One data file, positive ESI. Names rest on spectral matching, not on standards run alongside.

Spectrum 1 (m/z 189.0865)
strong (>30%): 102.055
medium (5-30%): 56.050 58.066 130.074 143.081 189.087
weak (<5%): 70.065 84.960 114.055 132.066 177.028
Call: The ion is C7H13N2O4+. Possibly formed in the source. RT = 0.4 min.
Annotated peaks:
56.050: C3H6N+
58.066: C3H8N+
70.065: C4H8N+
102.055: C4H8NO2+ (C3H5NO2 lost)
114.055: C5H8NO2+ (C2H5NO2 lost)
143.081: C6H11N2O2+ (CH2O2 lost)
189.087: C7H13N2O4+ precursor

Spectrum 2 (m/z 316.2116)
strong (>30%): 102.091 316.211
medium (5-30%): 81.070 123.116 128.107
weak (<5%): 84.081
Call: Ion C16H30NO5+, likely [M+H]+ of C16H29NO5; structure open. RT = 2.0 min.
Annotated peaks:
81.070: C6H9+
102.091: C5H12NO+
123.116: C9H15+
128.107: C7H14NO+
316.211: C16H30NO5+ precursor
Chance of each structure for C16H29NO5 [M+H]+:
COC(=O)CCC(=O)OCCN1C(C)(C)CC(O)CC1(C)C: 0.11
CC1(C)CC(OC(=O)CCCC(=O)O)CC(C)(C)N1CCO (in silico): 0.03
COC(=O)CCC(=O)OC1CC(C)(C)N(CCO)C(C)(C)C1 (in silico): 0.03
not listed: 0.83

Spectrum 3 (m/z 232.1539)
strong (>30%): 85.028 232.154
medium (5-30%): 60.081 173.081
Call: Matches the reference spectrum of CAR 4:0: C11H21NO4, ion [M+H]+. RT = 0.6 min.
Annotated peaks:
60.081: C3H10N+
85.028: C4H5O2+
173.081: C8H13O4+ (C3H9N lost)
232.154: C11H22NO4+ precursor

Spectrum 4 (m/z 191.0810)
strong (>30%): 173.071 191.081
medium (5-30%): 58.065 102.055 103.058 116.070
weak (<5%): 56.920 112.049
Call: Ion C10H11N2O2+, likely [M+H]+ of C10H10N2O2; structure open. RT = 0.8 min.
Annotated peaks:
102.055: C4H8NO2+ (C6H3N lost)
173.071: C10H9N2O+ (H2O lost)
191.081: C10H11N2O2+ precursor
Chance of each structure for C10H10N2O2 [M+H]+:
Procodazole, O=C(O)CCc1nc2ccccc2[nH]1: 0.48
not listed: 0.52

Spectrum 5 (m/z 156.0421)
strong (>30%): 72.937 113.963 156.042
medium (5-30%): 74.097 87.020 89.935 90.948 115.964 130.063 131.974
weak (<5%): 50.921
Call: Unassigned. RT = 1.6 min

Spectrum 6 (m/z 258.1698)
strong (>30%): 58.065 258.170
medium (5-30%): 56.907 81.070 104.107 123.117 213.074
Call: Ion C13H24NO4+, likely [M+H]+ of C13H23NO4; structure open. RT = 0.8 min.
Annotated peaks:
58.065: C3H8N+
81.070: C6H9+
104.107: C5H14NO+
123.117: C9H15+
258.170: C13H24NO4+ precursor
Chance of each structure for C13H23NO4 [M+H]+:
4-oxo-4-(2,2,6,6-tetramethylpiperidin-4-yl)oxybutanoic acid, CC1(C)CC(OC(=O)CCC(=O)O)CC(C)(C)N1: 0.39
COC(=O)CC(=O)OC1CC(C)(C)NC(C)(C)C1: 0.07
not listed: 0.54

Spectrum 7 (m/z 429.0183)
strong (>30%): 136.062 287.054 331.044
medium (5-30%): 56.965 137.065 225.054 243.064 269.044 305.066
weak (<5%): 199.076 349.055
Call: Not annotated. RT = 0.4 min

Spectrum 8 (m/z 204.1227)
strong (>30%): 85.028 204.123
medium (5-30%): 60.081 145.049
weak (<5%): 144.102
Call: The ion is C9H18NO4+. RT = 0.4 min.
Annotated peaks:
60.081: C3H10N+
85.028: C4H5O2+
145.049: C6H9O4+ (C3H9N lost)
204.123: C9H18NO4+ precursor

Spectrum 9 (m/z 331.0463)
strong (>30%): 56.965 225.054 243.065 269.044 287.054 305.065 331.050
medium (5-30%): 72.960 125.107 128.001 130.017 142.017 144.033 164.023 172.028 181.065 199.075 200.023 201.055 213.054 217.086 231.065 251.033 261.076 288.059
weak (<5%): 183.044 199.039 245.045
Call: Not annotated. RT = 0.4 min

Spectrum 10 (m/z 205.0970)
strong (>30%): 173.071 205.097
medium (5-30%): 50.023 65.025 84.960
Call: Ion C11H13N2O2+, likely [M+H]+ of C11H12N2O2; structure open. RT = 1.4 min.
Annotated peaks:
173.071: C10H9N2O+ (CH4O lost)
205.097: C11H13N2O2+ precursor
Chance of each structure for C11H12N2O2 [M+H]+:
2-(dimethoxymethyl)-1,8-naphthyridine, COC(OC)c1ccc2cccnc2n1: 0.11
not listed: 0.89

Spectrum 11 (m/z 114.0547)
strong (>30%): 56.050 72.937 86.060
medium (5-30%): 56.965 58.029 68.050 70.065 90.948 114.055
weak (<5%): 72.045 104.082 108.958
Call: The ion is C5H8NO2+. RT = 0.4 min.
Annotated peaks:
56.050: C3H6N+ (C2H2O2 lost)
58.029: C2H4NO+ (C3H4O lost)
68.050: C4H6N+ (CH2O2 lost)
70.065: C4H8N+ (CO2 lost)
86.060: C4H8NO+ (CO lost)
114.055: C5H8NO2+ precursor

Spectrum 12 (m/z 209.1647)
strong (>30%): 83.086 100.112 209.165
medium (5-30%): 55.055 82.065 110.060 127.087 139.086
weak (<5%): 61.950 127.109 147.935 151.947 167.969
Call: The ion is C12H21N2O+. RT = 1.2 min.
Annotated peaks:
55.055: C4H7+
82.065: C5H8N+
83.086: C6H11+
100.112: C6H14N+
110.060: C6H8NO+ (C6H13N lost)
127.087: C6H11N2O+ (C6H10 lost)
139.086: C7H11N2O+ (C5H10 lost)
209.165: C12H21N2O+ precursor

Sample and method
Species: Mus musculus
Mass spectrometer: Q Exactive
Material: blood plasma
Latitude and longitude as deposited: 40.10 N, 107.25 W
Social defeat: no (home cage control)
Strain: C57BL/6N
Setting: chronic disruption of rhythms
Time: day 64
Treatment: vehicle (borate-buffered saline)
Method: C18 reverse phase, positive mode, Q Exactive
Project: ONR Primary - plasma
